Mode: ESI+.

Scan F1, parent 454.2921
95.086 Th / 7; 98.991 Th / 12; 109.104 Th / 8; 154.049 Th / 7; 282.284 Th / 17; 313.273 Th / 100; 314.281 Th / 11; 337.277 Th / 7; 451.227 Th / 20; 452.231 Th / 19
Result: Lipid: LPE 16:0 (C21H44NO7P, [M+H]+). Branching and the place of the chain on the backbone are not determined. Eluted at 358 s.
Fragment ions: 95.086: C7H11+

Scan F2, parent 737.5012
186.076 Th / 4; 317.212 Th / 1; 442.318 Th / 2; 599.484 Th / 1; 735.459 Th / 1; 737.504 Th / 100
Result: Unknown. Eluted at 383 s.

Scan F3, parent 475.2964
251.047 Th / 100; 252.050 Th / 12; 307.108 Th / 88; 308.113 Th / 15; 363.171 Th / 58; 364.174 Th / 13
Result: C28H44O4P+; most likely C28H43O4P as [M+H]+. No structure assigned. Class: Organic phosphoric acids and derivatives. Confidence 0.90. Eluted at 419 s.
Possible structures for C28H43O4P [M+H]+ (probability): bis(2,4-ditert-butylphenyl) hydrogen phosphate, CC(C)(C)c1ccc(OP(=O)(O)Oc2ccc(C(C)(C)C)cc2C(C)(C)C)c(C(C)(C)C)c1, p=30%; bis(2,6-ditert-butylphenyl) hydrogen phosphate, CC(C)(C)c1cccc(C(C)(C)C)c1OP(=O)(O)Oc1c(C(C)(C)C)cccc1C(C)(C)C, p=7%; CC(C)(C)CC(C)(C)c1ccc(OP(=O)(O)Oc2ccc(C(C)(C)CC(C)(C)C)cc2)cc1, p=4%; bis(3,5-ditert-butylphenyl) hydrogen phosphate, CC(C)(C)c1cc(OP(=O)(O)Oc2cc(C(C)(C)C)cc(C(C)(C)C)c2)cc(C(C)(C)C)c1, p=3%; not listed, p=56%
Fragment ions: 251.047: C12H12O4P+; 307.108: C16H20O4P+

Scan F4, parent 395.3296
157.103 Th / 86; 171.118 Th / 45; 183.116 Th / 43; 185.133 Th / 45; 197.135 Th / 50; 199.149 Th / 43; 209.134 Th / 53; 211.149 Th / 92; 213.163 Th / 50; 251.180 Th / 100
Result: Ion formula C28H43O+; adduct and structure open. Class: Steroids and steroid derivatives. Confidence 1.00. Eluted at 432 s.
Fragment ions: 157.103: C12H13+; 171.118: C13H15+; 183.116: C14H15+; 185.133: C14H17+; 199.149: C15H19+; 209.134: C16H17+; 211.149: C16H19+; 213.163: C16H21+; 251.180: C19H23+

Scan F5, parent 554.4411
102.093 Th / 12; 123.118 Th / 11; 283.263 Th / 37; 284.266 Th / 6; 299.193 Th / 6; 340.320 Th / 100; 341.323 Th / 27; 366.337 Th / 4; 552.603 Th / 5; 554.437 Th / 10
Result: Ion formula C32H60NO6+; adduct and structure open. Class: Fatty Acyls. Confidence 0.96. Eluted at 434 s.
Fragment ions: 123.118: C9H15+; 283.263: C18H35O2+; 340.320: C21H42NO2+; 366.337: C23H44NO2+; 554.437: C32H60NO6+ (precursor)

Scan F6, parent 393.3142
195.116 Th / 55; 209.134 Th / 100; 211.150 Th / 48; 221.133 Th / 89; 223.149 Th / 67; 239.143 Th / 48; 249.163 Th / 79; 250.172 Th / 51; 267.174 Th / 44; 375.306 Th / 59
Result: Ion formula probably C28H41O+. Confidence 0.80. Eluted at 441 s.
Fragment ions: 209.134: C16H17+; 211.150: C16H19+; 221.133: C17H17+; 223.149: C17H19+; 239.143: C17H19O+; 249.163: C19H21+; 250.172: C19H22+•; 267.174: C19H23O+; 375.306: C28H39+ (H2O lost)

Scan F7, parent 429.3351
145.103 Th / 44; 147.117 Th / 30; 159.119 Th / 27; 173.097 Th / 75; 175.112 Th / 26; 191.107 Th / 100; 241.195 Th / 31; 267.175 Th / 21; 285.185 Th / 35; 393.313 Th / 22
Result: Ion formula C28H45O3+; adduct and structure open. Confidence 1.00. Eluted at 447 s.
Fragment ions: 145.103: C11H13+; 147.117: C11H15+; 173.097: C12H13O+; 175.112: C12H15O+; 191.107: C12H15O2+; 241.195: C18H25+; 285.185: C19H25O2+

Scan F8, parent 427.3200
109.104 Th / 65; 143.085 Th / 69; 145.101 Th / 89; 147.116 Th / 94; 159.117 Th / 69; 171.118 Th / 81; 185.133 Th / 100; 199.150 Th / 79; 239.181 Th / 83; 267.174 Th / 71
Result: Ion formula C28H43O3+; adduct and structure open. Confidence 0.99. Eluted at 449 s.
Fragment ions: 143.085: C11H11+; 145.101: C11H13+; 159.117: C12H15+; 171.118: C13H15+; 185.133: C14H17+; 199.150: C15H19+; 239.181: C18H23+; 267.174: C19H23O+

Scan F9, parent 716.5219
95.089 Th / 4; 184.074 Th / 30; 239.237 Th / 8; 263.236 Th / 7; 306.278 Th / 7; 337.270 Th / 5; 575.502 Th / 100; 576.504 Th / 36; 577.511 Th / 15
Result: Ion formula C39H75NO8P+; adduct and structure open. Class: Glycerophospholipids. Confidence 1.00. Eluted at 469 s.
Fragment ions: 184.074: C5H15NO4P+; 239.237: C16H31O+; 575.502: C37H67O4+

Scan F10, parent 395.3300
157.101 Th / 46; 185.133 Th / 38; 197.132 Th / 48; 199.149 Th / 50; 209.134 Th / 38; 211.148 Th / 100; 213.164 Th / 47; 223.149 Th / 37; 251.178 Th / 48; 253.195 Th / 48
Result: Ion formula C28H43O+; adduct and structure open. Class: Steroids and steroid derivatives. Confidence 1.00. Eluted at 483 s.
Possible structures (probability): Cerevisterol, CC(C)C(C)C=CC(C)C1CCC2C3=CC(O)C4(O)CC(O)CCC4(C)C3CCC21C as [M+H-2H2O]+, p=21%; ergosta-5,7,22,24(28)-tetraen-3beta-ol, C=C(C=CC(C)C1CCC2C3=CC=C4CC(O)CCC4(C)C3CCC21C)C(C)C as [M+H]+, p=14%; 2beta,3beta,12alpha-trihydroxyergosta-7,22-diene, CC(C)C(C)C=CC(C)C1CCC2C3=CCC4CC(O)C(O)CC4(C)C3CC(O)C21C as [M+H-2H2O]+, p=6%; not listed, p=59%
Fragment ions: 157.101: C12H13+; 185.133: C14H17+; 199.149: C15H19+; 209.134: C16H17+; 211.148: C16H19+; 213.164: C16H21+; 223.149: C17H19+; 253.195: C19H25+

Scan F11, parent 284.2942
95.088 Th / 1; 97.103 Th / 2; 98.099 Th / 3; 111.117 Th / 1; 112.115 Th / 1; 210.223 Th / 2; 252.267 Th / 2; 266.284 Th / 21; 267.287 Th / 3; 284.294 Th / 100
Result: C18H38NO+; most likely C18H37NO as [M+H]+. No structure assigned. Confidence 0.98. Eluted at 510 s.
Possible structures for C18H37NO [M+H]+ (probability): N-octadecylidenehydroxylamine, CCCCCCCCCCCCCCCCCC=NO, p=32%; N-octadecan-2-ylidenehydroxylamine, CCCCCCCCCCCCCCCCC(C)=NO, p=13%; not listed, p=55%
Fragment ions: 97.103: C7H13+; 111.117: C8H15+; 210.223: C14H28N+ (C4H10O lost); 266.284: C18H36N+ (H2O lost); 284.294: C18H38NO+ (precursor)

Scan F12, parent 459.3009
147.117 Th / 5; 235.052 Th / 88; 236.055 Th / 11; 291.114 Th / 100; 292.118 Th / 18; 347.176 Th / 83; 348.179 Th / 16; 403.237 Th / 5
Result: C28H44O3P+; most likely C28H43O3P as [M+H]+. No structure assigned. Class: Benzene and substituted derivatives. Confidence 0.91. Eluted at 511 s.
Possible structures for C28H43O3P [M+H]+ (probability): bis(2,4-ditert-butylphenyl) hydrogen phosphite, CC(C)(C)c1ccc(OP(O)Oc2ccc(C(C)(C)C)cc2C(C)(C)C)c(C(C)(C)C)c1, p=49%; bis(3,5-ditert-butylphenyl) hydrogen phosphite, CC(C)(C)c1cc(OP(O)Oc2cc(C(C)(C)C)cc(C(C)(C)C)c2)cc(C(C)(C)C)c1, p=3%; bis(3,4-ditert-butylphenyl) hydrogen phosphite, CC(C)(C)c1ccc(OP(O)Oc2ccc(C(C)(C)C)c(C(C)(C)C)c2)cc1C(C)(C)C, p=3%; not listed, p=45%
Fragment ions: 147.117: C11H15+; 235.052: C12H12O3P+; 291.114: C16H20O3P+; 347.176: C20H28O3P+

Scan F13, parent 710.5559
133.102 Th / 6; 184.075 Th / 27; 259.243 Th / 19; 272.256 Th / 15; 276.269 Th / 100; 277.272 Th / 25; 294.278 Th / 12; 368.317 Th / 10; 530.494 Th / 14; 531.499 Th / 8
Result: Ion formula C41H76NO8+; adduct and structure open. Class: Sphingolipids. Confidence 0.99. Eluted at 527 s.
Fragment ions: 133.102: C10H13+; 184.075: C12H10NO+; 259.243: C19H31+; 276.269: C19H34N+; 368.317: C22H42NO3+; 530.494: C35H64NO2+; 531.499: C32H67O5+

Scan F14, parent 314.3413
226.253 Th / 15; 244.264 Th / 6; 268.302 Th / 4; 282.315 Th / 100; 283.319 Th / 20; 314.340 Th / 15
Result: C20H44NO+; most likely C20H43NO as [M+H]+. No structure assigned. Confidence 0.92. Eluted at 584 s.
Fragment ions: 226.253: C15H32N+ (C5H12O lost); 244.264: C15H34NO+ (C5H10 lost); 268.302: C18H38N+ (C2H6O lost); 282.315: C19H40N+ (CH4O lost); 314.340: C20H44NO+ (precursor)

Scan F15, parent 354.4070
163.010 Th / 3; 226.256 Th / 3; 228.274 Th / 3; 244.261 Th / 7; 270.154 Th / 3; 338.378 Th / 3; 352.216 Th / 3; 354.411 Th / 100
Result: Unassigned. Eluted at 641 s.

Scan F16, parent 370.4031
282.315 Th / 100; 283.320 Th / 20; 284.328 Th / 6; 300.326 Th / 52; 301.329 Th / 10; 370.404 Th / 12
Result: Ion formula C24H52NO+; adduct and structure open. Class: Organonitrogen compounds. Confidence 0.99. Eluted at 680 s.
Fragment ions: 282.315: C19H40N+ (C5H12O lost); 300.326: C19H42NO+ (C5H10 lost); 370.404: C24H52NO+ (precursor)

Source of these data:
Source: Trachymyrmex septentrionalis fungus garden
Instrument: maXis
Sample: extract: dichloromethane:methanol 2:1; method: C18 reversed phase, ESI positive, maXis Q-TOF; material: fungus garden
Dataset: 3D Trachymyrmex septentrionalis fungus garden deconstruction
